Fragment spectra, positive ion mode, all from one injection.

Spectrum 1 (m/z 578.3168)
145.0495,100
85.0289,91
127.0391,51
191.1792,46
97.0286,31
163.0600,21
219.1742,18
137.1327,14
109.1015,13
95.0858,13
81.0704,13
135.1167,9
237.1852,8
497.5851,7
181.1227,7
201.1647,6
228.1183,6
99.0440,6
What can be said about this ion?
Likely formula C27H44O12 ([M+NH4]+, ion C27H48NO12+). RT 6.7 min.
Peaks: 81.0704 C6H9+ | 85.0289 C4H5O2+ | 95.0858 C7H11+ | 97.0286 C5H5O2+ | 99.0440 C5H7O2+ | 109.1015 C8H13+ | 127.0391 C6H7O3+ | 135.1167 C10H15+ | 137.1327 C10H17+ | 145.0495 C6H9O4+ | 163.0600 C6H11O5+ | 181.1227 C11H17O2+ | 191.1792 C14H23+ | 201.1647 C15H21+ | 219.1742 C15H23O+ | 237.1852 C15H25O2+

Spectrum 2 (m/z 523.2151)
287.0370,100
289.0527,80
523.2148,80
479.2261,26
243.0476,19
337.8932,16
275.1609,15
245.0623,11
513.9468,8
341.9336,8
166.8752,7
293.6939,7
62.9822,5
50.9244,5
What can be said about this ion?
Likely formula C24H36O11 ([M+Na]+, ion C24H36NaO11+). RT 6.6 min.
Peaks: 243.0476 C8H12NaO7+ | 245.0623 C8H14NaO7+ | 275.1609 C15H24NaO3+ | 287.0370 C9H12NaO9+ | 289.0527 C9H14NaO9+ | 479.2261 C23H36NaO9+ loss of CO2 | 523.2148 precursor

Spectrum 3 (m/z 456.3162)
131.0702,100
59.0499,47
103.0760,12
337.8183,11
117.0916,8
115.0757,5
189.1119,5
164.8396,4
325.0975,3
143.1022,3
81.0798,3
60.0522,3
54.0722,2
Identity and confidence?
Likely formula C21H42O9 ([M+NH4]+, ion C21H46NO9+). RT 6.3 min.
Structure candidates for C21H42O9 [M+NH4]+, most likely first: CC(O)COC(C)COC(C)COC(C)COC(C)COC(C)COC(C)C(=O)O (in silico), p=15% | CC(O)COC(C)COC(C)COC(C)COC(C)COC(C)COCCC(=O)O, p=5% | none of these, p=80%
Peaks: 59.0499 C3H7O+ | 103.0760 C5H11O2+ | 115.0757 C6H11O2+ | 117.0916 C6H13O2+ | 131.0702 C6H11O3+ | 189.1119 C9H17O4+

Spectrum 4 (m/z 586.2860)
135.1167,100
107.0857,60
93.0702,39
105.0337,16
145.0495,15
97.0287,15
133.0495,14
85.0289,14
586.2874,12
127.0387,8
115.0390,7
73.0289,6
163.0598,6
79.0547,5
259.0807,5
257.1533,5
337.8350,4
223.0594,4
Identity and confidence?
Likely formula C28H40O12 ([M+NH4]+, ion C28H44NO12+). RT 6.1 min.
Peaks: 73.0289 C3H5O2+ | 79.0547 C6H7+ | 85.0289 C4H5O2+ | 93.0702 C7H9+ | 97.0287 C5H5O2+ | 105.0337 C7H5O+ | 107.0857 C8H11+ | 115.0390 C5H7O3+ | 127.0387 C6H7O3+ | 133.0495 C5H9O4+ | 135.1167 C10H15+ | 145.0495 C6H9O4+ | 163.0598 C6H11O5+ | 257.1533 C17H21O2+ | 259.0807 C11H15O7+ | 586.2874 precursor

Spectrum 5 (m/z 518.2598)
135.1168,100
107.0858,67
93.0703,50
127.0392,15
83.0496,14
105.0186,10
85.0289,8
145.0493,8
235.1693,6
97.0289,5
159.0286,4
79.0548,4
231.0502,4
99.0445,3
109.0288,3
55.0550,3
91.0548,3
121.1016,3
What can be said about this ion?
Likely formula C24H36O11 ([M+NH4]+, ion C24H40NO11+). RT 6.6 min.
Peaks: 83.0496 C5H7O+ | 85.0289 C4H5O2+ | 93.0703 C7H9+ | 97.0289 C5H5O2+ | 105.0186 C3H5O4+ | 107.0858 C8H11+ | 127.0392 C6H7O3+ | 135.1168 C10H15+ | 145.0493 C6H9O4+ | 235.1693 C15H23O2+

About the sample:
Species: Gardenia jasminoides
Mass spectrometer: Orbitrap Fusion
Run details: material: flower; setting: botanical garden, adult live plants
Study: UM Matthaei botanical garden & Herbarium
Keywords: Plant peptides
Accession: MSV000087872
